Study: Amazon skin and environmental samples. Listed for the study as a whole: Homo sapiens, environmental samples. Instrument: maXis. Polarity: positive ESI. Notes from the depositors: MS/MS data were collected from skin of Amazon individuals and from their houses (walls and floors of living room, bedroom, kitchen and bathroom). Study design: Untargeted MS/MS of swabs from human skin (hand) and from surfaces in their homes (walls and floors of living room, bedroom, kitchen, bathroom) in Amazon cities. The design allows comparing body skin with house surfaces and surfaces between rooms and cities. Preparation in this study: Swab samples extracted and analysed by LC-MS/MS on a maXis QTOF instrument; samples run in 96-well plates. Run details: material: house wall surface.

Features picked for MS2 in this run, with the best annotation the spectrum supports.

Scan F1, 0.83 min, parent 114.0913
strong (>30%): 114.0923 [C6H12NO+ (precursor)]
medium (5-30%): 87.0469 97.0642 [C6H9O+ (NH3 lost)]
Annotation: Ion formula C6H12NO+; adduct and structure open. Confidence 0.91.

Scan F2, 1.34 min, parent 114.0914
strong (>30%): 114.0913 [C6H12NO+ (precursor)]
weak (<5%): 85.0643 [C5H9O+ (CH3N lost)] 95.0484 95.0813 97.0654 [C6H9O+ (NH3 lost)]
Annotation: Ion formula C6H12NO+; adduct and structure open. Confidence 0.99.

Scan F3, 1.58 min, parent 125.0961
strong (>30%): 84.9598 107.0864 [C8H11+ (H2O lost)] 125.0958 [C8H13O+ (precursor)]
medium (5-30%): 85.0240 93.0241 95.0852 [C7H11+ (CH2O lost)] 97.0650 [C6H9O+ (C2H4 lost)] 108.0436 109.0627
Annotation: Ion formula C8H13O+; adduct and structure open. Confidence 0.96.
Structure candidates for C8H12O [M+H]+, most likely first: 0.09 1-(5-methylcyclopenten-1-yl)ethanone, CC(=O)C1=CCCC1C | 0.07 6-Methyl-3,5-heptadien-2-one, CC(=O)C=CC=C(C)C | 0.04 Trans, trans-3,5-Octadien-2-one, CCC=CC=CC(C)=O | 0.80 none of these
